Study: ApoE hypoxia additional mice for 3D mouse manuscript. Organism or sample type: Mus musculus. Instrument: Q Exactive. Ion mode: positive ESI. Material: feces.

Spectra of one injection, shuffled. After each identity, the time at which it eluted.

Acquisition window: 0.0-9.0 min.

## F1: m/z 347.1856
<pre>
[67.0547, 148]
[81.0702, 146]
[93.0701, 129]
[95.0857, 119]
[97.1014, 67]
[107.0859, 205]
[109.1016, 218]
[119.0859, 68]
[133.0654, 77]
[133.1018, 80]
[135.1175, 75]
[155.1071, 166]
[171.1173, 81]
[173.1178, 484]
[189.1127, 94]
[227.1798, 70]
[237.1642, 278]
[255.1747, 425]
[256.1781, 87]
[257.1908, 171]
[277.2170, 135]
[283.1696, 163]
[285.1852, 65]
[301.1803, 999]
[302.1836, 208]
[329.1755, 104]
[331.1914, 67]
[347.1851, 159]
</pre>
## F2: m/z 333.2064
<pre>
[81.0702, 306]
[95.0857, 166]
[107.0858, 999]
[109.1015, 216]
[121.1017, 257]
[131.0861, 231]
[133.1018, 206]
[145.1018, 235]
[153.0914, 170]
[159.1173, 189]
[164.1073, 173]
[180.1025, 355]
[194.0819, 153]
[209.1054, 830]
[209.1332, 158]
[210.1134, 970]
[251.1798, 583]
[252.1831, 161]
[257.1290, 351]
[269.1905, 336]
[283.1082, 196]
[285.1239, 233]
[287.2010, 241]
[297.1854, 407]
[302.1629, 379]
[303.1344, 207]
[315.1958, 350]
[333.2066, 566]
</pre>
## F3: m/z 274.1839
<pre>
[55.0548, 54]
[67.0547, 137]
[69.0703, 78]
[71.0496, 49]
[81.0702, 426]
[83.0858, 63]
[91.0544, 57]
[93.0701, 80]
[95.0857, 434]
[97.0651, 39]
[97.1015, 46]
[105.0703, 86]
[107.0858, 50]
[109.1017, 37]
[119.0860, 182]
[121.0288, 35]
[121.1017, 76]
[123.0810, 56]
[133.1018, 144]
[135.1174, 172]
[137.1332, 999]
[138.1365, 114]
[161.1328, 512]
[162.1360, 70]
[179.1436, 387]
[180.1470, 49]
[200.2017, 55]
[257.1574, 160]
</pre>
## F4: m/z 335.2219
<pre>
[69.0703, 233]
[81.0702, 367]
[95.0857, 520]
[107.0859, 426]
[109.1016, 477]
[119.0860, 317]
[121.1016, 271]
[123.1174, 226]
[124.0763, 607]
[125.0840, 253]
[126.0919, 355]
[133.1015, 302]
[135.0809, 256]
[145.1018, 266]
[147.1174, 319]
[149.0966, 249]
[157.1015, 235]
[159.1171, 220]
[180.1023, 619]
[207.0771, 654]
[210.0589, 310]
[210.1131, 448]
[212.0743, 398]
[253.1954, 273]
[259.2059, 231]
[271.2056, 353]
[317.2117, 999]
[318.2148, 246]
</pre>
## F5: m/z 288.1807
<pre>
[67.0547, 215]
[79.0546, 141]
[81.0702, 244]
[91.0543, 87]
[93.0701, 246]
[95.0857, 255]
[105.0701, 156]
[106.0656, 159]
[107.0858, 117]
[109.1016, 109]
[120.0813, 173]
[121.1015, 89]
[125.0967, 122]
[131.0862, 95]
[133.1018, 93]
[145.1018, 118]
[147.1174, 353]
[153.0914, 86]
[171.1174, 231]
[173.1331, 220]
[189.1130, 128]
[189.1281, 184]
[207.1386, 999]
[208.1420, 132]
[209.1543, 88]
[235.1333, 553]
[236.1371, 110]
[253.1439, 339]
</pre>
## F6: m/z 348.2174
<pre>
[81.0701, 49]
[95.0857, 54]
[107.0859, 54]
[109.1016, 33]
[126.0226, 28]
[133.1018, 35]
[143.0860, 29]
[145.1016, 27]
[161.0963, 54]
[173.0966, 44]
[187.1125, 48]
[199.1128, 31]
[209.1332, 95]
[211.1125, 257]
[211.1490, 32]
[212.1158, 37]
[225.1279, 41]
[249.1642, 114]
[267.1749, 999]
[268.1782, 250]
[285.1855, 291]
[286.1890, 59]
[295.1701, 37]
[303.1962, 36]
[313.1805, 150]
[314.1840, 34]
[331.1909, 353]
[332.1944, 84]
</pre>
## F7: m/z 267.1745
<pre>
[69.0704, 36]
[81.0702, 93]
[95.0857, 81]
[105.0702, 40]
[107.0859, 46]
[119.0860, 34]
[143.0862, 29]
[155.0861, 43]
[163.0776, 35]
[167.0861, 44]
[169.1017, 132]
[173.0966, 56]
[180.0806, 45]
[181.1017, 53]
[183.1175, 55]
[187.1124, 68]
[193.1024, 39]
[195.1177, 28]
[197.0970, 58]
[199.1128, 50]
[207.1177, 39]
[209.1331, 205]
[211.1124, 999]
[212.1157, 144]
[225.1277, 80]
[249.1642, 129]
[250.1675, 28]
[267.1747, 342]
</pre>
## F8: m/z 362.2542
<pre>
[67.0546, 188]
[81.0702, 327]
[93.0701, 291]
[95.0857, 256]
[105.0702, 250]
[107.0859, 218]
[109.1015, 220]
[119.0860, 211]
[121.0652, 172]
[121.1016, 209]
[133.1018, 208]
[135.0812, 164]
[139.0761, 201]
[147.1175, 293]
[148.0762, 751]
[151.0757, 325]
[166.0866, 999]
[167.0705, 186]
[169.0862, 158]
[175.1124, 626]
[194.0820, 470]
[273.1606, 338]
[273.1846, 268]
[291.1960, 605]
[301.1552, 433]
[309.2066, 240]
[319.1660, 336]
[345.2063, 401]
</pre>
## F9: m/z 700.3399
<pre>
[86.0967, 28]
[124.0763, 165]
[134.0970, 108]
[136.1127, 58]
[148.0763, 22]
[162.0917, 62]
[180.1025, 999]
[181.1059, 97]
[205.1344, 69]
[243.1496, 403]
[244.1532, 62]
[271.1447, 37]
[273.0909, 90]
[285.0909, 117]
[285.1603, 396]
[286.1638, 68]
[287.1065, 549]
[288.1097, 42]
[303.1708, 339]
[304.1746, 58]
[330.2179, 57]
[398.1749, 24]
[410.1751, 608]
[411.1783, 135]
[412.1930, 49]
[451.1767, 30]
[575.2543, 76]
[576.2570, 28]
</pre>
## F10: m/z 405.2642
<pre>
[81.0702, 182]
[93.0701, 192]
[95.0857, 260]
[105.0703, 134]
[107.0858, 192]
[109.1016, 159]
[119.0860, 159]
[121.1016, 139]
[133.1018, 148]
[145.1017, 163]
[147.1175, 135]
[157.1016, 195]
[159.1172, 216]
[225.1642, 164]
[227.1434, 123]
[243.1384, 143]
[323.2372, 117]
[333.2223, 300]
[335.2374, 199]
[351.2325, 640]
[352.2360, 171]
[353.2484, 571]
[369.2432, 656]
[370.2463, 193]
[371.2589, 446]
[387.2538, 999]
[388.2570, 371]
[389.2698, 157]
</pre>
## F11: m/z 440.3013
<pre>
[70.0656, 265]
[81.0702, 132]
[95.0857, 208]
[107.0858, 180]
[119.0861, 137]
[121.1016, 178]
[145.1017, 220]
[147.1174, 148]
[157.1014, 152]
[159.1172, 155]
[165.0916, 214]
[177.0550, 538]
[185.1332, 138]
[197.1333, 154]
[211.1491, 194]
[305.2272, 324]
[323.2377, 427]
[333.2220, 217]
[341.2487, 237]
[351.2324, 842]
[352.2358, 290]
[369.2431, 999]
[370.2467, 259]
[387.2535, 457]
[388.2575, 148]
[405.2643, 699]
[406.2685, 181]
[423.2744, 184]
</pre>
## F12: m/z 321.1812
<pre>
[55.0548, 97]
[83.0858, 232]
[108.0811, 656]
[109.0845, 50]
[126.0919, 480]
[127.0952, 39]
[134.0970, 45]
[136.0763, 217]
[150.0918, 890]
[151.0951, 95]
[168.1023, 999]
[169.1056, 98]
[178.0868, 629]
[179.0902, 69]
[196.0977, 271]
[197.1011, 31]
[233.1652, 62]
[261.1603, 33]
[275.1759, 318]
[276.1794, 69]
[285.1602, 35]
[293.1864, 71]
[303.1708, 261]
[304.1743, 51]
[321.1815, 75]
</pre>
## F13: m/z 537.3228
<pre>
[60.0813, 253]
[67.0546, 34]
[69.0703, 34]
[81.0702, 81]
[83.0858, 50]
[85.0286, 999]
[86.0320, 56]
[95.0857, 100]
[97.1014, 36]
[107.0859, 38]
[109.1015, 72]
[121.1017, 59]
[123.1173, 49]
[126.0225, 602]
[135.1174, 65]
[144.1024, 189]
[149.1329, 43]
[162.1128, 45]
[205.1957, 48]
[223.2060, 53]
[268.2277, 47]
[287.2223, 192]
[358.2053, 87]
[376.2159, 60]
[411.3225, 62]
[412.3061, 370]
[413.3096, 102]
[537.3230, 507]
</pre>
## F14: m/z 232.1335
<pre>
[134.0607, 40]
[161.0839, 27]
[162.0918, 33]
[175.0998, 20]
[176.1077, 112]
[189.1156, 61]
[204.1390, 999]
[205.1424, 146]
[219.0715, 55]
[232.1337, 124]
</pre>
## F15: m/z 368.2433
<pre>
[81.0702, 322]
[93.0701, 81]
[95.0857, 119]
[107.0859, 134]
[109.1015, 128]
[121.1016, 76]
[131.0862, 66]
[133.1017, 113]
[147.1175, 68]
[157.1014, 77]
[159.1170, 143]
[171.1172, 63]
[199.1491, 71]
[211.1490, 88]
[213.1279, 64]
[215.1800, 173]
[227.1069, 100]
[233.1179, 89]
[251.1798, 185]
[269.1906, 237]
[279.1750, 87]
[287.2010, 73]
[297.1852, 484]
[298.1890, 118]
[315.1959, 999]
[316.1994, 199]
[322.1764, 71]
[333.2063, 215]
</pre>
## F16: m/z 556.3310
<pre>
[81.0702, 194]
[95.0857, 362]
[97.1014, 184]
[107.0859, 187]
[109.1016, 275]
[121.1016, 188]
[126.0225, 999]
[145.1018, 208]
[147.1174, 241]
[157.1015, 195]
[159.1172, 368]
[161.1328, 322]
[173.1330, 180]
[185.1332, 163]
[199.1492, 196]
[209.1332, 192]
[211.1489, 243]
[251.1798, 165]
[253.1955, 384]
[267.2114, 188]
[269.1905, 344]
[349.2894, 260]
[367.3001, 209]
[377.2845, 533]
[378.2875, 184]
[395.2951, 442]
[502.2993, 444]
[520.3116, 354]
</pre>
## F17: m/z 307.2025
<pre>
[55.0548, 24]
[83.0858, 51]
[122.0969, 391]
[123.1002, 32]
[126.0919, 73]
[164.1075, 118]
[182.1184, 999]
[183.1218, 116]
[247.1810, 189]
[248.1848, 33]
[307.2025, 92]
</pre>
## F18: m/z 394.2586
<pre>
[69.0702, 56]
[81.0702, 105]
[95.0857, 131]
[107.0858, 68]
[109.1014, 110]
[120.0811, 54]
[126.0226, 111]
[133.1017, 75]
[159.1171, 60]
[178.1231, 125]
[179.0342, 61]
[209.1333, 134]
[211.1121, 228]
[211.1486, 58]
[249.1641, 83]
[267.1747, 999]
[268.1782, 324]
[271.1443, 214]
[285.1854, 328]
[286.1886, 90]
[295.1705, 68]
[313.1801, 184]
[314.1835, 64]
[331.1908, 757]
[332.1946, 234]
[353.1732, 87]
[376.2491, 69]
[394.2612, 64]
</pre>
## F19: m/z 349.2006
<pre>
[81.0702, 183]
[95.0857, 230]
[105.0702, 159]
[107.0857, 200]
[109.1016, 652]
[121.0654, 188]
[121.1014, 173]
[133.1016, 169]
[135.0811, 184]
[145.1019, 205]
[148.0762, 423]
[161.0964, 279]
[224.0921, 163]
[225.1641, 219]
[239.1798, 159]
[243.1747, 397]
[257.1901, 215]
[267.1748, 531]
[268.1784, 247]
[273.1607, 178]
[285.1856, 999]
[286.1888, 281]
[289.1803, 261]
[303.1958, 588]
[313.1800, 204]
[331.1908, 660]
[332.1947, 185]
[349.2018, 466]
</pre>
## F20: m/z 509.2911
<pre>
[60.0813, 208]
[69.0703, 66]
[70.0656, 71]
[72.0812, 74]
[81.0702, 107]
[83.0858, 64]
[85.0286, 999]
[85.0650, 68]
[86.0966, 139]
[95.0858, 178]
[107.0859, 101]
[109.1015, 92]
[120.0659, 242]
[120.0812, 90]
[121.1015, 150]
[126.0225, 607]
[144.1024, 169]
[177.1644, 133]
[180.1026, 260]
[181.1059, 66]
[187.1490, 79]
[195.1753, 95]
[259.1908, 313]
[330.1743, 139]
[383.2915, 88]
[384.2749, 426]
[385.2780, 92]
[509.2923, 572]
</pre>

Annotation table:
F1 (347.1856): The ion is C20H27O5+. tR 3.8 min.
Peaks:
67.0547 C5H7+
81.0702 C6H9+
93.0701 C7H9+
95.0857 C7H11+
97.1014 C7H13+
107.0859 C8H11+
109.1016 C8H13+
119.0859 C9H11+
133.0654 C9H9O+
133.1018 C10H13+
135.1175 C10H15+
155.1071 C9H15O2+
171.1173 C13H15+
173.1178 C9H17O3+
189.1127 C9H17O4+
227.1798 C17H23+
237.1642 C18H21+
255.1747 C18H23O+ (loss of C2H4O4)
257.1908 C18H25O+ (loss of C2H2O4)
283.1696 C19H23O2+ (loss of CH2O2 + H2O)
285.1852 C19H25O2+ (loss of CH2O3)
301.1803 C19H25O3+ (loss of CH2O2)
329.1755 C20H25O4+ (loss of H2O)
347.1851 precursor
F2 (333.2064): The ion is C20H29O4+. tR 3.1 min.
Peaks:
81.0702 C6H9+
95.0857 C7H11+
107.0858 C8H11+
109.1015 C8H13+
121.1017 C9H13+
131.0861 C10H11+
133.1018 C10H13+
145.1018 C11H13+
153.0914 C9H13O2+
159.1173 C12H15+
251.1798 C19H23+ (loss of CH6O4)
269.1905 C19H25O+ (loss of CH2O2 + H2O)
287.2010 C19H27O2+ (loss of CH2O2)
297.1854 C20H25O2+ (loss of 2 H2O)
315.1958 C20H27O3+ (loss of H2O)
333.2066 precursor
Possible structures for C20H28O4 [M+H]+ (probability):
15% CC(C)(O)c1ccc2c(c1)C(O)CC1C(C)(C(=O)O)CCCC21C
85% none of these
F3 (274.1839): The ion is C14H28NO2S+. Confidence 0.96. tR 3.9 min.
Peaks:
55.0548 C4H7+
67.0547 C5H7+
69.0703 C5H9+
71.0496 C4H7O+
81.0702 C6H9+
83.0858 C6H11+
91.0544 C7H7+
93.0701 C7H9+
95.0857 C7H11+
97.1015 C7H13+
105.0703 C8H9+
107.0858 C8H11+
119.0860 C9H11+
121.1017 C9H13+
123.0810 C8H11O+
133.1018 C10H13+
135.1174 C10H15+
137.1332 C10H17+
161.1328 C12H17+
179.1436 C12H19O+ (loss of C2H9NOS)
200.2017 C12H26NO+ (loss of C2H2OS)
257.1574 C14H25O2S+ (loss of NH3)
F4 (335.2219): The ion is C20H31O4+. Confidence 1.00. tR 3.3 min.
Peaks:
69.0703 C5H9+
81.0702 C6H9+
95.0857 C7H11+
107.0859 C8H11+
109.1016 C8H13+
119.0860 C9H11+
121.1016 C9H13+
123.1174 C9H15+
133.1015 C10H13+
135.0809 C9H11O+
145.1018 C11H13+
147.1174 C11H15+
149.0966 C10H13O+
157.1015 C12H13+
159.1171 C12H15+
253.1954 C19H25+ (loss of CH6O4)
259.2059 C18H27O+ (loss of C2H4O3)
271.2056 C19H27O+ (loss of CH2O2 + H2O)
317.2117 C20H29O3+ (loss of H2O)
F5 (288.1807): The ion is C14H26NO5+. tR 3.3 min.
Peaks:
67.0547 C5H7+
79.0546 C6H7+
81.0702 C6H9+
91.0543 C7H7+
93.0701 C7H9+
95.0857 C7H11+
105.0701 C8H9+
107.0858 C8H11+
109.1016 C8H13+
121.1015 C9H13+
125.0967 C8H13O+
131.0862 C10H11+
133.1018 C10H13+
145.1018 C11H13+
147.1174 C11H15+
153.0914 C9H13O2+
171.1174 C13H15+
173.1331 C13H17+
189.1130 C9H17O4+ (loss of C5H9NO)
189.1281 C13H17O+ (loss of CH9NO4)
207.1386 C13H19O2+ (loss of CH7NO3)
209.1543 C13H21O2+ (loss of CH5NO3)
235.1333 C14H19O3+ (loss of 2 H2O + NH3)
253.1439 C14H21O4+ (loss of H2O + NH3)
F6 (348.2174): C20H30NO4+; most likely C20H26O4 as [M+NH4]+. No structure assigned. tR 3.4 min.
Peaks:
81.0701 C6H9+
95.0857 C7H11+
107.0859 C8H11+
161.0963 C11H13O+
173.0966 C12H13O+
187.1125 C13H15O+
249.1642 C19H21+ (loss of CH9NO4)
267.1749 C19H23O+ (loss of CH7NO3)
285.1855 C19H25O2+ (loss of CH5NO2)
313.1805 C20H25O3+ (loss of H2O + NH3)
331.1909 C20H27O4+ (loss of NH3)
Possible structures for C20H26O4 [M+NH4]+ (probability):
12% 15-Hydroxy-7-oxodehydroabietic acid, CC(C)(O)c1ccc2c(c1)C(=O)CC1C(C)(C(=O)O)CCCC21C
5% C=C1C(=O)C23CCC4C(C)(C(=O)O)CCCC4(C)C2=CCC1(O)C3
4% C=C1C(=O)C23CCC4C5(C)CCCC4(OC5=O)C2(C)CCC1(O)C3
79% none of these
F7 (267.1745): The ion is C19H23O+. tR 3.4 min.
Peaks:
81.0702 C6H9+
95.0857 C7H11+
105.0702 C8H9+
107.0859 C8H11+
155.0861 C12H11+
167.0861 C13H11+
169.1017 C13H13+ (loss of C6H10O)
173.0966 C12H13O+ (loss of C7H10)
181.1017 C14H13+ (loss of C5H10O)
183.1175 C14H15+ (loss of C5H8O)
187.1124 C13H15O+ (loss of C6H8)
197.0970 C14H13O+ (loss of C5H10)
199.1128 C14H15O+ (loss of C5H8)
209.1331 C16H17+ (loss of C3H6O)
211.1124 C15H15O+ (loss of C4H8)
225.1277 C16H17O+ (loss of C3H6)
249.1642 C19H21+ (loss of H2O)
267.1747 precursor
F8 (362.2542): The ion is C18H36NO6+. tR 3.1 min.
Peaks:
67.0546 C5H7+
81.0702 C6H9+
93.0701 C7H9+
95.0857 C7H11+
105.0702 C8H9+
107.0859 C8H11+
109.1015 C8H13+
119.0860 C9H11+
121.0652 C8H9O+
121.1016 C9H13+
133.1018 C10H13+
135.0812 C9H11O+
139.0761 C8H11O2+
147.1175 C11H15+
151.0757 C9H11O2+
166.0866 C9H12NO2+
167.0705 C9H11O3+
169.0862 C9H13O3+
175.1124 C12H15O+
194.0820 C10H12NO3+
291.1960 C18H27O3+ (loss of H9NO3)
309.2066 C18H29O4+ (loss of 2 H2O + NH3)
F9 (700.3399): C35H50N5O8S+; most likely C35H49N5O8S as [M+H]+. No structure assigned. Confidence 0.93. tR 3.5 min.
Peaks:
124.0763 C7H10NO+
134.0970 C9H12N+
136.1127 C9H14N+
162.0917 C10H12NO+
180.1025 C10H14NO2+
205.1344 C12H17N2O+
243.1496 C15H19N2O+
303.1708 C17H23N2O3+
330.2179 C19H28N3O2+
410.1751 C19H28N3O5S+
412.1930 C27H26NO3+
575.2543 C28H39N4O7S+
Possible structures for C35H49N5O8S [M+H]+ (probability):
6% CCC1=C(C)C(Cc2[nH]c(Cc3[nH]c(CC4NC(=O)C(C)=C4CC)c(C)c3CCC(=O)O)c(CCC(=O)NCCS(=O)(=O)O)c2C)NC1=O (in silico)
5% CCC1=C(C)C(Cc2[nH]c(Cc3[nH]c(CC4NC(=O)C(C)=C4CC)c(C)c3CCC(=O)NCCS(=O)(=O)O)c(CCC(=O)O)c2C)NC1=O (in silico)
89% none of these
F10 (405.2642): The ion is C24H37O5+. Possibly formed in the source. tR 3.7 min.
Peaks:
81.0702 C6H9+
93.0701 C7H9+
95.0857 C7H11+
105.0703 C8H9+
107.0858 C8H11+
109.1016 C8H13+
119.0860 C9H11+
121.1016 C9H13+
133.1018 C10H13+
145.1017 C11H13+
147.1175 C11H15+
157.1016 C12H13+
159.1172 C12H15+
225.1642 C17H21+
227.1434 C16H19O+
243.1384 C16H19O2+
323.2372 C23H31O+ (loss of CH6O4)
333.2223 C24H29O+ (loss of H8O4)
351.2325 C24H31O2+ (loss of 3 H2O)
369.2432 C24H33O3+ (loss of 2 H2O)
387.2538 C24H35O4+ (loss of H2O)
F11 (440.3013): The ion is C24H42NO6+. tR 3.2 min.
Peaks:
81.0702 C6H9+
95.0857 C7H11+
107.0858 C8H11+
119.0861 C9H11+
121.1016 C9H13+
145.1017 C11H13+
147.1174 C11H15+
157.1014 C12H13+
159.1172 C12H15+
165.0916 C10H13O2+
177.0550 C10H9O3+
185.1332 C14H17+
197.1333 C15H17+
211.1491 C16H19+
305.2272 C23H29+
323.2377 C23H31O+
341.2487 C23H33O2+ (loss of CH9NO4)
351.2324 C24H31O2+ (loss of H11NO4)
369.2431 C24H33O3+ (loss of H9NO3)
387.2535 C24H35O4+ (loss of 2 H2O + NH3)
405.2643 C24H37O5+ (loss of H2O + NH3)
423.2744 C24H39O6+ (loss of NH3)
F12 (321.1812): C17H25N2O4+; most likely C17H24N2O4 as [M+H]+. No structure assigned. Confidence 0.92. tR 3.1 min.
Peaks:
55.0548 C4H7+
83.0858 C6H11+
108.0811 C7H10N+
126.0919 C7H12NO+
134.0970 C9H12N+
136.0763 C8H10NO+
150.0918 C9H12NO+
168.1023 C9H14NO2+
178.0868 C10H12NO2+
196.0977 C10H14NO3+
233.1652 C14H21N2O+ (loss of C3H4O3)
275.1759 C16H23N2O2+ (loss of CH2O2)
293.1864 C16H25N2O3+ (loss of CO)
303.1708 C17H23N2O3+ (loss of H2O)
321.1815 precursor
F13 (537.3228): C25H49N2O8S+; most likely C25H48N2O8S as [M+H]+. No structure assigned. Class: Fatty Acyls. Confidence 0.98. tR 3.7 min.
Peaks:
60.0813 C3H10N+
81.0702 C6H9+
83.0858 C6H11+
85.0286 C4H5O2+
95.0857 C7H11+
109.1015 C8H13+
121.1017 C9H13+
123.1173 C9H15+
126.0225 C2H8NO3S+
135.1174 C10H15+
144.1024 C7H14NO2+
149.1329 C11H17+
162.1128 C7H16NO3+
205.1957 C15H25+
223.2060 C15H27O+
268.2277 C16H30NO2+
287.2223 C16H31O4+
358.2053 C18H32NO4S+
376.2159 C18H34NO5S+
411.3225 C23H43N2O4+
412.3061 C23H42NO5+
537.3230 precursor
Possible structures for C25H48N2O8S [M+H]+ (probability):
21% C[N+](C)(C)CC(CC(=O)[O-])OC(=O)CCCCCCCCCCCCCCC(=O)NCCS(=O)(=O)O (in silico)
79% none of these
F14 (232.1335): The ion is C14H18NO2+. tR 3.6 min.
Peaks:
176.1077 C11H14NO+ (loss of C3H4O)
204.1390 C13H18NO+ (loss of CO)
232.1337 precursor
F15 (368.2433): C20H34NO5+; most likely C20H30O5 as [M+NH4]+. No structure assigned. tR 3.1 min.
Peaks:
81.0702 C6H9+
93.0701 C7H9+
95.0857 C7H11+
107.0859 C8H11+
109.1015 C8H13+
121.1016 C9H13+
131.0862 C10H11+
133.1017 C10H13+
147.1175 C11H15+
157.1014 C12H13+
159.1170 C12H15+
171.1172 C13H15+
199.1491 C15H19+
215.1800 C16H23+
251.1798 C19H23+
269.1906 C19H25O+ (loss of CH9NO4)
279.1750 C20H23O+ (loss of H11NO4)
287.2010 C19H27O2+ (loss of CH7NO3)
297.1852 C20H25O2+ (loss of H9NO3)
315.1959 C20H27O3+ (loss of 2 H2O + NH3)
333.2063 C20H29O4+ (loss of H2O + NH3)
F16 (556.3310): C29H50NO7S+; most likely C29H49NO7S as [M+H]+. No structure assigned. Confidence 0.85. tR 3.7 min.
Peaks:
81.0702 C6H9+
95.0857 C7H11+
97.1014 C7H13+
107.0859 C8H11+
109.1016 C8H13+
121.1016 C9H13+
126.0225 C2H8NO3S+
145.1018 C11H13+
147.1174 C11H15+
157.1015 C12H13+
159.1172 C12H15+
161.1328 C12H17+
173.1330 C13H17+
185.1332 C14H17+
199.1492 C15H19+
209.1332 C16H17+
211.1489 C16H19+
251.1798 C19H23+
253.1955 C19H25+
267.2114 C20H27+
269.1905 C19H25O+
349.2894 C26H37+
367.3001 C26H39O+
377.2845 C27H37O+
395.2951 C27H39O2+
502.2993 C29H44NO4S+ (loss of 3 H2O)
520.3116 C29H46NO5S+ (loss of 2 H2O)
F17 (307.2025): Ion formula probably C17H27N2O3+. Confidence 0.51. tR 3.5 min.
Peaks:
83.0858 C6H11+
122.0969 C8H12N+
126.0919 C7H12NO+
164.1075 C10H14NO+
182.1184 C10H16NO2+
247.1810 C15H23N2O+ (loss of C2H4O2)
307.2025 precursor
F18 (394.2586): The ion is C22H36NO5+. tR 3.4 min.
Peaks:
69.0702 C5H9+
81.0702 C6H9+
95.0857 C7H11+
107.0858 C8H11+
109.1014 C8H13+
133.1017 C10H13+
159.1171 C12H15+
178.1231 C11H16NO+
179.0342 C9H7O4+
209.1333 C16H17+
211.1121 C15H15O+
211.1486 C16H19+
249.1641 C19H21+
267.1747 C19H23O+
285.1854 C19H25O2+
295.1705 C20H23O2+ (loss of C2H13NO3)
313.1801 C20H25O3+ (loss of C2H11NO2)
331.1908 C20H27O4+ (loss of C2H9NO)
376.2491 C22H34NO4+ (loss of H2O)
394.2612 precursor
F19 (349.2006): C20H29O5+; most likely C20H28O5 as [M+H]+. No structure assigned. Confidence 0.97. tR 3.3 min.
Peaks:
81.0702 C6H9+
95.0857 C7H11+
105.0702 C8H9+
107.0857 C8H11+
109.1016 C8H13+
121.0654 C8H9O+
121.1014 C9H13+
133.1016 C10H13+
135.0811 C9H11O+
145.1019 C11H13+
161.0964 C11H13O+
225.1641 C17H21+
239.1798 C18H23+
243.1747 C17H23O+
257.1901 C18H25O+ (loss of C2H4O4)
267.1748 C19H23O+ (loss of CH6O4)
285.1856 C19H25O2+ (loss of CH2O2 + H2O)
289.1803 C18H25O3+ (loss of C2H4O2)
303.1958 C19H27O3+ (loss of CH2O2)
313.1800 C20H25O3+ (loss of 2 H2O)
331.1908 C20H27O4+ (loss of H2O)
349.2018 precursor
Possible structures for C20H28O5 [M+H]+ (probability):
8% Gibberellin A53, C=C1CC23CC1(O)CCC2C1(C)CCCC(C)(C(=O)O)C1C3C(=O)O
3% C=C1CC(=O)C2C(C)(C(=O)O)CCCC2(C)C1CCC(C)=CC(=O)O
89% none of these
F20 (509.2911): C23H45N2O8S+; most likely C23H44N2O8S as [M+H]+. No structure assigned. Confidence 0.94. tR 3.3 min.
Peaks:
60.0813 C3H10N+
69.0703 C5H9+
70.0656 C4H8N+
72.0812 C4H10N+
81.0702 C6H9+
83.0858 C6H11+
85.0286 C4H5O2+
85.0650 C5H9O+
86.0966 C5H12N+
95.0858 C7H11+
107.0859 C8H11+
109.1015 C8H13+
120.0659 C4H10NO3+
120.0812 C8H10N+
121.1015 C9H13+
126.0225 C2H8NO3S+
144.1024 C7H14NO2+
177.1644 C13H21+
180.1026 C10H14NO2+
187.1490 C14H19+
195.1753 C13H23O+
259.1908 C14H27O4+
330.1743 C16H28NO4S+
383.2915 C21H39N2O4+
384.2749 C21H38NO5+
509.2923 precursor
Possible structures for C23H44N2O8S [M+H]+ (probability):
22% C[N+](C)(C)CC(CC(=O)[O-])OC(=O)CCCCCCCCCCCCC(=O)NCCS(=O)(=O)O (in silico)
78% none of these
